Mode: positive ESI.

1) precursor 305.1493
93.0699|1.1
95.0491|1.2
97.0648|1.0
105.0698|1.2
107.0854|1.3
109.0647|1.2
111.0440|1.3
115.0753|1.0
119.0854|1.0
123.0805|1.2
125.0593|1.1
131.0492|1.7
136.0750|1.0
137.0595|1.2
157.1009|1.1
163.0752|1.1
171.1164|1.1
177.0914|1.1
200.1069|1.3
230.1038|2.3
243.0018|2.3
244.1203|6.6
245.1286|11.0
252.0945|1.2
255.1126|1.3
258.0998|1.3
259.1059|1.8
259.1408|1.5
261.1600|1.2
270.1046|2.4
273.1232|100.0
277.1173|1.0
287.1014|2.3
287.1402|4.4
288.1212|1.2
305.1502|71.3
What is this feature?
Ion formula C16H21N2O4+; adduct and structure open. tR 3.4 min.
Peaks:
- 305.1502 C16H21N2O4+ (precursor)
- 287.1402 C16H19N2O3+ (loss of H2O)
- 273.1232 C15H17N2O3+ (loss of CH4O)
- 245.1286 C14H17N2O2+ (loss of C2H4O2)

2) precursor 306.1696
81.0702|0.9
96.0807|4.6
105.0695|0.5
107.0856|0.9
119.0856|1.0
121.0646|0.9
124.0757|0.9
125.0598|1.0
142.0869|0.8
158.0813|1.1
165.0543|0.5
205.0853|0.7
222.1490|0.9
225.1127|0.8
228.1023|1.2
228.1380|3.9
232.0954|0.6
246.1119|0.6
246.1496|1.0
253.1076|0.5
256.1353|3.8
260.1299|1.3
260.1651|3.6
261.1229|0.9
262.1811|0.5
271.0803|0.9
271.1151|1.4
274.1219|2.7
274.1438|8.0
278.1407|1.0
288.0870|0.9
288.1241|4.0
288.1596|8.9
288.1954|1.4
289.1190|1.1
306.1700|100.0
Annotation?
C17H24NO4+; most likely C17H23NO4 as [M+H]+. No structure assigned. tR 3.4 min.
Peaks:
- 306.1700 C17H24NO4+ (precursor)
- 288.1596 C17H22NO3+ (loss of H2O)
- 274.1438 C16H20NO3+ (loss of CH4O)
- 262.1811 C16H24NO2+ (loss of CO2)
- 260.1651 C16H22NO2+ (loss of CH2O2)
- 246.1496 C15H20NO2+ (loss of C2H4O2)
- 246.1119 C14H16NO3+ (loss of C3H8O)
- 228.1380 C15H18NO+ (loss of C2H6O3)
- 228.1023 C14H14NO2+ (loss of C3H10O2)
- 225.1127 C12H17O4+ (loss of C5H7N)
- 222.1490 C13H20NO2+ (loss of C4H4O2)
- 205.0853 C12H13O3+ (loss of C5H11NO)
- 165.0543 C9H9O3+ (loss of C8H15NO)
- 158.0813 C7H12NO3+ (loss of C10H12O)
- 142.0869 C7H12NO2+ (loss of C10H12O2)
- 125.0598 C7H9O2+ (loss of C10H15NO2)
- 124.0757 C7H10NO+ (loss of C10H14O3)
- 121.0646 C8H9O+ (loss of C9H15NO3)
- 119.0856 C9H11+ (loss of C8H13NO4)
- 107.0856 C8H11+ (loss of C9H13NO4)
- 105.0695 C8H9+
- 96.0807 C6H10N+
- 81.0702 C6H9+

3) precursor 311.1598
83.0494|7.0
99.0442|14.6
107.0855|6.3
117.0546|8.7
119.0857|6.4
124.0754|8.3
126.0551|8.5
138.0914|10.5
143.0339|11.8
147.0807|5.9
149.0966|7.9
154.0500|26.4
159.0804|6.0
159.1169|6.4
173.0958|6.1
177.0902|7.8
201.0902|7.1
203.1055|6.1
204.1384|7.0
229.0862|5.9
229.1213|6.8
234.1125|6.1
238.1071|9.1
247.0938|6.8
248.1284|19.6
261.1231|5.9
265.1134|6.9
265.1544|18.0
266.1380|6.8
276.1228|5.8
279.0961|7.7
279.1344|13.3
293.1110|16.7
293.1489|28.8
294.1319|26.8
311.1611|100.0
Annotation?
Ion formula C15H23N2O5+; adduct and structure open. tR 3.4 min.
Peaks:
- 311.1611 C15H23N2O5+ (precursor)
- 293.1489 C15H21N2O4+ (loss of H2O)
- 279.1344 C14H19N2O4+ (loss of CH4O)
- 276.1228 C15H18NO4+ (loss of H2O + NH3)
- 266.1380 C14H20NO4+ (loss of CH3NO)
- 265.1544 C14H21N2O3+ (loss of CH2O2)
- 261.1231 C14H17N2O3+ (loss of CH6O2)
- 248.1284 C14H18NO3+ (loss of CH5NO2)
- 238.1071 C12H16NO4+ (loss of C3H7NO)
- 234.1125 C13H16NO3+ (loss of C2H7NO2)
- 229.0862 C14H13O3+ (loss of CH10N2O2)
- 204.1384 C13H18NO+ (loss of C2H5NO4)
- 201.0902 C13H13O2+ (loss of C2H10N2O3)
- 177.0902 C11H13O2+ (loss of C4H10N2O3)
- 173.0958 C12H13O+ (loss of C3H10N2O4)
- 159.1169 C12H15+ (loss of C3H8N2O5)
- 159.0804 C11H11O+ (loss of C4H12N2O4)
- 154.0500 C7H8NO3+ (loss of C8H15NO2)
- 149.0966 C10H13O+ (loss of C5H10N2O4)
- 147.0807 C10H11O+ (loss of C5H12N2O4)
- 143.0339 C6H7O4+ (loss of C9H16N2O)
- 138.0914 C8H12NO+ (loss of C7H11NO4)
- 126.0551 C6H8NO2+ (loss of C9H15NO3)
- 124.0754 C7H10NO+ (loss of C8H13NO4)
- 119.0857 C9H11+ (loss of C6H12N2O5)
- 117.0546 C5H9O3+ (loss of C10H14N2O2)
- 107.0855 C8H11+
- 99.0442 C5H7O2+
- 83.0494 C5H7O+

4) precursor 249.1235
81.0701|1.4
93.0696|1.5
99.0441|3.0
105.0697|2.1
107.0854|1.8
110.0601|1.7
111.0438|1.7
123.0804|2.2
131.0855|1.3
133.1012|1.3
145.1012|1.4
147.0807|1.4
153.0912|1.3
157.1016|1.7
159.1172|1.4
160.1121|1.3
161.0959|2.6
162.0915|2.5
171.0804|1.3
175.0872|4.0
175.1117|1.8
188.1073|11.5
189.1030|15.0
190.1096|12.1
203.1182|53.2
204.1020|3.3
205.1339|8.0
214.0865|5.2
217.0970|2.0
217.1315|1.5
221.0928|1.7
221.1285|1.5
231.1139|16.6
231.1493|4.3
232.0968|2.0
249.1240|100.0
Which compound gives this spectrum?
Ion formula C13H17N2O3+; adduct and structure open. tR 3.5 min.
Peaks:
- 249.1240 C13H17N2O3+ (precursor)
- 231.1139 C13H15N2O2+ (loss of H2O)
- 214.0865 C13H12NO2+ (loss of H2O + NH3)
- 205.1339 C12H17N2O+ (loss of CO2)
- 204.1020 C12H14NO2+ (loss of CH3NO)
- 203.1182 C12H15N2O+ (loss of CH2O2)
- 190.1096 C11H14N2O+•
- 189.1030 C11H13N2O+ (loss of C2H4O2)
- 188.1073 C12H14NO+ (loss of CH3NO2)
- 175.0872 C10H11N2O+ (loss of C3H6O2)
- 162.0915 C10H12NO+ (loss of C3H5NO2)
- 161.0959 C11H13O+ (loss of C2H4N2O2)
- 123.0804 C8H11O+ (loss of C5H6N2O2)
- 99.0441 C5H7O2+ (loss of C8H10N2O)

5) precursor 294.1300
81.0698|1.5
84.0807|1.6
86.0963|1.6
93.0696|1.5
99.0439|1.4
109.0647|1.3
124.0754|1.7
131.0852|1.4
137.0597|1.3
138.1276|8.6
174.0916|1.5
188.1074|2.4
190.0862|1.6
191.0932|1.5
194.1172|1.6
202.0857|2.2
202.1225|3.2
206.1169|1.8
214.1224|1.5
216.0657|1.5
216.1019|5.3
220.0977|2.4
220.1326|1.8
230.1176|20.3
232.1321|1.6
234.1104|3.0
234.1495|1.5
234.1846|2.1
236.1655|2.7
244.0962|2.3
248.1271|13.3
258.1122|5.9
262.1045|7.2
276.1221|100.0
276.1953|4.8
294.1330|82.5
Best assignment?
Unknown. tR 3.5 min.

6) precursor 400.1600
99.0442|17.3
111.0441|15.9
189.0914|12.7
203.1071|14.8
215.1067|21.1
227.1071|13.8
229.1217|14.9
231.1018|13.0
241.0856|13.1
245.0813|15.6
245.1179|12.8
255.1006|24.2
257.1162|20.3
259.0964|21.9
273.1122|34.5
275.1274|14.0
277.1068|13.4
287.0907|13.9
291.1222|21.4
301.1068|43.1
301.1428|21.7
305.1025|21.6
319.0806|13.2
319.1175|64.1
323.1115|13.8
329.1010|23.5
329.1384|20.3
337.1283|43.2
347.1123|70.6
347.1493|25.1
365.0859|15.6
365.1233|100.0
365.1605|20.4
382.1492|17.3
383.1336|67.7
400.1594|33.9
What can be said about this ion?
C18H26NO9+; most likely C18H22O9 as [M+NH4]+. No structure assigned. tR 3.5 min.
Peaks:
- 400.1594 C18H26NO9+ (precursor)
- 383.1336 C18H23O9+ (loss of NH3)
- 382.1492 C18H24NO8+ (loss of H2O)
- 365.1233 C18H21O8+ (loss of H2O + NH3)
- 347.1123 C18H19O7+ (loss of 2 H2O + NH3)
- 337.1283 C17H21O7+ (loss of CH5NO2)
- 329.1010 C18H17O6+ (loss of H9NO3)
- 323.1115 C16H19O7+ (loss of C2H7NO2)
- 319.1175 C17H19O6+ (loss of CH7NO3)
- 319.0806 C16H15O7+ (loss of C2H11NO2)
- 305.1025 C16H17O6+ (loss of C2H9NO3)
- 301.1068 C17H17O5+ (loss of CH9NO4)
- 291.1222 C16H19O5+ (loss of C2H7NO4)
- 287.0907 C16H15O5+ (loss of C2H11NO4)
- 277.1068 C15H17O5+ (loss of C3H9NO4)
- 275.1274 C16H19O4+ (loss of C2H7NO5)
- 273.1122 C16H17O4+ (loss of C2H9NO5)
- 259.0964 C15H15O4+ (loss of C3H11NO5)
- 245.1179 C15H17O3+ (loss of C3H9NO6)
- 241.0856 C15H13O3+ (loss of C3H13NO6)
- 231.1018 C14H15O3+ (loss of C4H11NO6)
- 229.1217 C15H17O2+ (loss of C3H9NO7)
- 227.1071 C15H15O2+ (loss of C3H11NO7)
- 215.1067 C14H15O2+ (loss of C4H11NO7)
- 203.1071 C13H15O2+ (loss of C5H11NO7)
- 189.0914 C12H13O2+
- 111.0441 C6H7O2+
- 99.0442 C5H7O2+

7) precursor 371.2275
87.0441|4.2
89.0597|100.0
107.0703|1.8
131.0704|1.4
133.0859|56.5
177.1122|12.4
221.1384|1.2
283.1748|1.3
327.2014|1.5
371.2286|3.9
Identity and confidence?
Ion formula C16H35O9+; adduct and structure open. Class: Organooxygen compounds. tR 3.6 min.
Peaks:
- 371.2286 C16H35O9+ (precursor)
- 177.1122 C8H17O4+ (loss of C8H18O5)
- 133.0859 C6H13O3+
- 89.0597 C4H9O2+
- 87.0441 C4H7O2+

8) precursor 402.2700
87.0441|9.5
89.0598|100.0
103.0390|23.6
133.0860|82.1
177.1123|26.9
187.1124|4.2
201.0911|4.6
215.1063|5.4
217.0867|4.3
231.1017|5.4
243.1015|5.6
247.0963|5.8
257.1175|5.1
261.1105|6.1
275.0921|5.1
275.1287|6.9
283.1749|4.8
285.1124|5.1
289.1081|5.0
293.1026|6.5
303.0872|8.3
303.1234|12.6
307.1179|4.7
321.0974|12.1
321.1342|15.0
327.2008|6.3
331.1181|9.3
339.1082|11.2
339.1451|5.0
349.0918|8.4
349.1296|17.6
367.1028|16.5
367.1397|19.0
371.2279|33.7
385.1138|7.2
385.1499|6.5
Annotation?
C17H40NO9+; most likely C17H36O9 as [M+NH4]+. No structure assigned. Class: Organooxygen compounds. tR 3.6 min.
Peaks:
- 371.2279 C16H35O9+ (loss of CH5N)
- 327.2008 C14H31O8+ (loss of C3H9NO)
- 283.1749 C12H27O7+ (loss of C5H13NO2)
- 215.1063 C14H15O2+ (loss of C3H25NO7)
- 201.0911 C13H13O2+
- 187.1124 C13H15O+
- 177.1123 C8H17O4+
- 133.0860 C6H13O3+
- 103.0390 C4H7O3+
- 89.0598 C4H9O2+
- 87.0441 C4H7O2+

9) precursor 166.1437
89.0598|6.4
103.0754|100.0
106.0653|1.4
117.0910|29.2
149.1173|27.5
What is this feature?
C7H20NO3+; most likely C7H16O3 as [M+NH4]+. No structure assigned. tR 3.6 min.
Structure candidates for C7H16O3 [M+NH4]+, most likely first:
- 1-ethoxy-2-(2-methoxyethoxy)ethane, CCOCCOCCOC (0.07)
- 1-ethoxy-2,3-dimethoxypropane, CCOCC(COC)OC (0.03)
- other (0.90)
Peaks:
- 149.1173 C7H17O3+ (loss of NH3)
- 117.0910 C6H13O2+ (loss of CH7NO)
- 103.0754 C5H11O2+ (loss of C2H9NO)
- 89.0598 C4H9O2+ (loss of C3H11NO)

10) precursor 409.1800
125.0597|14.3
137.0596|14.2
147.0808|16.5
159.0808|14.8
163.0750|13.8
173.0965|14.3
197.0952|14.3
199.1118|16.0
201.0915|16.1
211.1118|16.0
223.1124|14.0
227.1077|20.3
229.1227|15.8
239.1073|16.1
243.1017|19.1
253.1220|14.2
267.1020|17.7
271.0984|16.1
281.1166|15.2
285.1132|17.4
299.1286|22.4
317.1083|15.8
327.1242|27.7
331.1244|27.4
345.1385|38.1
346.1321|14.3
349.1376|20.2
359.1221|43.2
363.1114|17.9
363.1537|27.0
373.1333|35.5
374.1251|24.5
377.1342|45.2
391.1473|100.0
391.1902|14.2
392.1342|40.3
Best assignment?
Not annotated. tR 3.6 min.

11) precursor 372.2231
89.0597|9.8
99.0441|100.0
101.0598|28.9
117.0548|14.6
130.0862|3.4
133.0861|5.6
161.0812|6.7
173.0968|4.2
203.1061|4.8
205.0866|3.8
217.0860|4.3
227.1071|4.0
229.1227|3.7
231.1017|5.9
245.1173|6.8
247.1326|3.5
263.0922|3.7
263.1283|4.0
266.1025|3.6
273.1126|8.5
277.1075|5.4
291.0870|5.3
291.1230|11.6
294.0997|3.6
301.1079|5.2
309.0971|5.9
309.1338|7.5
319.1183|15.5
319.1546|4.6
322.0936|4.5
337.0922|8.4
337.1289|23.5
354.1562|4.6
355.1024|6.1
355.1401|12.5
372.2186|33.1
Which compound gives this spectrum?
C15H34NO9+; most likely C15H30O9 as [M+NH4]+. No structure assigned. Class: Carboxylic acids and derivatives. tR 3.7 min.
Peaks:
- 372.2186 C15H34NO9+ (precursor)
- 203.1061 C13H15O2+ (loss of C2H19NO7)
- 173.0968 C12H13O+ (loss of C3H21NO8)
- 161.0812 C7H13O4+
- 133.0861 C6H13O3+
- 117.0548 C5H9O3+
- 101.0598 C5H9O2+
- 99.0441 C5H7O2+
- 89.0597 C4H9O2+

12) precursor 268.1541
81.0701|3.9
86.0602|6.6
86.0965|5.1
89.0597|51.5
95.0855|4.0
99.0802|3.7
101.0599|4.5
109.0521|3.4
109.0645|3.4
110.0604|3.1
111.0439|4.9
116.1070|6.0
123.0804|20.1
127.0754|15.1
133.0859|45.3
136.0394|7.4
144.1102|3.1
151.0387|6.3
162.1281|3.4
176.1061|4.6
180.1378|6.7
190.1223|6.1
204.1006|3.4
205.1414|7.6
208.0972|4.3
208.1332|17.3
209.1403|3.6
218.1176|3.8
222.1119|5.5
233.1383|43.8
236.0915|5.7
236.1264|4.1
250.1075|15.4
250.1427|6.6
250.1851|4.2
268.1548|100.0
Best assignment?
Ion formula C14H22NO4+; adduct and structure open. tR 3.8 min.
Peaks:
- 268.1548 C14H22NO4+ (precursor)
- 222.1119 C12H16NO3+ (loss of C2H6O)
- 218.1176 C13H16NO2+ (loss of CH6O2)
- 208.1332 C12H18NO2+ (loss of C2H4O2)
- 208.0972 C11H14NO3+ (loss of C3H8O)
- 190.1223 C12H16NO+ (loss of C2H6O3)
- 180.1378 C11H18NO+ (loss of C3H4O3)
- 176.1061 C11H14NO+ (loss of C3H8O3)
- 162.1281 C11H16N+ (loss of C3H6O4)
- 151.0387 C8H7O3+ (loss of C6H15NO)
- 136.0394 C7H6NO2+ (loss of C7H16O2)
- 127.0754 C7H11O2+ (loss of C7H11NO2)
- 123.0804 C8H11O+ (loss of C6H11NO3)
- 116.1070 C6H14NO+ (loss of C8H8O3)
- 111.0439 C6H7O2+ (loss of C8H15NO2)
- 110.0604 C6H8NO+ (loss of C8H14O3)
- 109.0645 C7H9O+ (loss of C7H13NO3)
- 101.0599 C5H9O2+ (loss of C9H13NO2)
- 99.0802 C6H11O+ (loss of C8H11NO3)
- 95.0855 C7H11+ (loss of C7H11NO4)
- 86.0965 C5H12N+ (loss of C9H10O4)
- 86.0602 C4H8NO+ (loss of C10H14O3)
- 81.0701 C6H9+ (loss of C8H13NO4)

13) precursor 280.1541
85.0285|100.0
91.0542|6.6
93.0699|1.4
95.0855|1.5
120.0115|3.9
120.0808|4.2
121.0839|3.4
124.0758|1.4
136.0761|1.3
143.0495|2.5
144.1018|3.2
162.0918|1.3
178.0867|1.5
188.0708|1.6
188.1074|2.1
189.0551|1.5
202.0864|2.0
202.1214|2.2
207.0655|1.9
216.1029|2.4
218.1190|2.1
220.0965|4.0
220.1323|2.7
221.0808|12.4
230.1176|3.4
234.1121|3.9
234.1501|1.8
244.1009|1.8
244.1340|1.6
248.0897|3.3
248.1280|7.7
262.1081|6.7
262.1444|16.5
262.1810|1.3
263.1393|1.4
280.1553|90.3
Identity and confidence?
Ion formula C15H22NO4+; adduct and structure open. Class: Fatty Acyls. tR 3.8 min.
Peaks:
- 280.1553 C15H22NO4+ (precursor)
- 262.1444 C15H20NO3+ (loss of H2O)
- 248.1280 C14H18NO3+ (loss of CH4O)
- 221.0808 C12H13O4+ (loss of C3H9N)
- 120.0808 C8H10N+ (loss of C7H12O4)
- 91.0542 C7H7+ (loss of C8H15NO4)
- 85.0285 C4H5O2+ (loss of C11H17NO2)

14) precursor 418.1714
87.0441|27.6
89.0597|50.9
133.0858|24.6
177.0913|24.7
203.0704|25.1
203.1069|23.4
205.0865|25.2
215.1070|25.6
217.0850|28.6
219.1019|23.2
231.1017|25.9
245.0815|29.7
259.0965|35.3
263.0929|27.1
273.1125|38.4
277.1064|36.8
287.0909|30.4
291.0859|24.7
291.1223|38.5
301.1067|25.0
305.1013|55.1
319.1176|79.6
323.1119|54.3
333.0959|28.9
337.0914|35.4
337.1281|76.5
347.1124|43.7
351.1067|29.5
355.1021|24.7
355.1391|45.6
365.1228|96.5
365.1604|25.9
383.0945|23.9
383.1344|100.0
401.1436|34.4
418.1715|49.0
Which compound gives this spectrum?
C18H28NO10+; most likely C18H24O10 as [M+NH4]+. No structure assigned. tR 3.8 min.
Peaks:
- 418.1715 C18H28NO10+ (precursor)
- 401.1436 C18H25O10+ (loss of NH3)
- 383.1344 C18H23O9+ (loss of H2O + NH3)
- 365.1228 C18H21O8+ (loss of 2 H2O + NH3)
- 355.1391 C17H23O8+ (loss of CH5NO2)
- 355.1021 C16H19O9+ (loss of C2H9NO)
- 351.1067 C17H19O8+ (loss of CH9NO2)
- 347.1124 C18H19O7+ (loss of H9NO3)
- 337.1281 C17H21O7+ (loss of CH7NO3)
- 337.0914 C16H17O8+ (loss of C2H11NO2)
- 333.0959 C17H17O7+ (loss of CH11NO3)
- 323.1119 C16H19O7+ (loss of C2H9NO3)
- 319.1176 C17H19O6+ (loss of CH9NO4)
- 305.1013 C16H17O6+ (loss of C2H11NO4)
- 301.1067 C17H17O5+ (loss of CH11NO5)
- 291.1223 C16H19O5+ (loss of C2H9NO5)
- 291.0859 C15H15O6+ (loss of C3H13NO4)
- 287.0909 C16H15O5+ (loss of C2H13NO5)
- 277.1064 C15H17O5+ (loss of C3H11NO5)
- 273.1125 C16H17O4+ (loss of C2H11NO6)
- 259.0965 C15H15O4+ (loss of C3H13NO6)
- 219.1019 C13H15O3+ (loss of C5H13NO7)
- 217.0850 C13H13O3+
- 215.1070 C14H15O2+
- 205.0865 C12H13O3+
- 203.1069 C13H15O2+
- 203.0704 C12H11O3+
- 177.0913 C11H13O2+
- 133.0858 C6H13O3+
- 89.0597 C4H9O2+
- 87.0441 C4H7O2+

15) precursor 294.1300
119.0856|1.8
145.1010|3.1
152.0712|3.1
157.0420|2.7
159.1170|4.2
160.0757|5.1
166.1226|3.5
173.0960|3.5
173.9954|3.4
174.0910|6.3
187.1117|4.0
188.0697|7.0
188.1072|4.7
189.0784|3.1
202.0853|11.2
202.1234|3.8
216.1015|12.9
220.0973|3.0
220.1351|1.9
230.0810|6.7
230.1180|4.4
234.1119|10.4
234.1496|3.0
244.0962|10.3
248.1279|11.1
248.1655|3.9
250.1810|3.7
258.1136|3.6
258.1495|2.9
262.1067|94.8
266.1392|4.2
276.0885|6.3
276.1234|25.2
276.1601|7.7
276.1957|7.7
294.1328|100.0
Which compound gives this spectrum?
Not annotated. tR 3.8 min.

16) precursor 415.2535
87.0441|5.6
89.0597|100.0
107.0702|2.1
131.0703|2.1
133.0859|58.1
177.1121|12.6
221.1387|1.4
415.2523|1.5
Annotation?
Level 3: C18H38O10 | [M+H]+ | Nonaethylene glycol or isomer | OCCOCCOCCOCCOCCOCCOCCOCCOCCO. Belongs to Organic oxygen compounds > Organooxygen compounds. tR 3.9 min.
Peaks:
- 415.2523 C18H39O10+ (precursor)
- 221.1387 C10H21O5+ (loss of C8H18O5)
- 177.1121 C8H17O4+
- 133.0859 C6H13O3+
- 131.0703 C6H11O3+
- 107.0702 C4H11O3+
- 89.0597 C4H9O2+
- 87.0441 C4H7O2+

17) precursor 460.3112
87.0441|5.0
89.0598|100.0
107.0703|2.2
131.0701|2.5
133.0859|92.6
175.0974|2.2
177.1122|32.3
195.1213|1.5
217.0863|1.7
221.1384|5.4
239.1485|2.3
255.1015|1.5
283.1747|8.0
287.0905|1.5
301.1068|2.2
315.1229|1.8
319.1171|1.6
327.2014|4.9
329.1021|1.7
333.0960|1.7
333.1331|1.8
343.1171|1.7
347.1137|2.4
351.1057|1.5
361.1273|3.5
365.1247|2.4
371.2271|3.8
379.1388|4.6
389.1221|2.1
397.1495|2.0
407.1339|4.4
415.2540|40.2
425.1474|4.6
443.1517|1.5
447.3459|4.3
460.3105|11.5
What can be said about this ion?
C20H46NO10+; most likely C20H42O10 as [M+NH4]+. No structure assigned. Class: Organooxygen compounds. tR 3.9 min.
Peaks:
- 460.3105 C20H46NO10+ (precursor)
- 415.2540 C18H39O10+ (loss of C2H7N)
- 327.2014 C14H31O8+ (loss of C6H15NO2)
- 283.1747 C12H27O7+ (loss of C8H19NO3)
- 221.1384 C10H21O5+
- 177.1122 C8H17O4+
- 133.0859 C6H13O3+
- 89.0598 C4H9O2+
- 87.0441 C4H7O2+

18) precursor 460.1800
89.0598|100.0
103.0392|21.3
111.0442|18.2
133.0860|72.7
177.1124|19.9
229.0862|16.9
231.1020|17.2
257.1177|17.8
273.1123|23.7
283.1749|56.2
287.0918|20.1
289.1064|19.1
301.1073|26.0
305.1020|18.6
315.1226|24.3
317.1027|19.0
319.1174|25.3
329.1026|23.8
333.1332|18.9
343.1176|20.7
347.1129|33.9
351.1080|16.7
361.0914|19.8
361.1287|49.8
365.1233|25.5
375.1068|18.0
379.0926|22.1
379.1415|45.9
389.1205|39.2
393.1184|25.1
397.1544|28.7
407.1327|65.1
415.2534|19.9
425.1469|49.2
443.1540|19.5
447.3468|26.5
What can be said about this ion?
C20H30NO11+; most likely C20H26O11 as [M+NH4]+. No structure assigned. tR 3.9 min.
Peaks:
- 443.1540 C20H27O11+ (loss of NH3)
- 407.1327 C20H23O9+ (loss of 2 H2O + NH3)
- 393.1184 C19H21O9+ (loss of CH9NO2)
- 375.1068 C19H19O8+ (loss of CH11NO3)
- 365.1233 C18H21O8+ (loss of C2H9NO3)
- 361.1287 C19H21O7+ (loss of CH9NO4)
- 361.0914 C18H17O8+ (loss of C2H13NO3)
- 351.1080 C17H19O8+ (loss of C3H11NO3)
- 347.1129 C18H19O7+ (loss of C2H11NO4)
- 343.1176 C19H19O6+ (loss of CH11NO5)
- 333.1332 C18H21O6+ (loss of C2H9NO5)
- 329.1026 C18H17O6+ (loss of C2H13NO5)
- 319.1174 C17H19O6+ (loss of C3H11NO5)
- 317.1027 C17H17O6+ (loss of C3H13NO5)
- 315.1226 C18H19O5+ (loss of C2H11NO6)
- 301.1073 C17H17O5+ (loss of C3H13NO6)
- 231.1020 C14H15O3+
- 229.0862 C14H13O3+
- 177.1124 C8H17O4+
- 133.0860 C6H13O3+
- 111.0442 C6H7O2+
- 103.0392 C4H7O3+
- 89.0598 C4H9O2+

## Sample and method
Source given for the study: environmental samples
Acquired on: Q Exactive
Setting: coral reef, Moorea
Material: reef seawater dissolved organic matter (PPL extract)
Extract: solid-phase extraction (PPL)
Title: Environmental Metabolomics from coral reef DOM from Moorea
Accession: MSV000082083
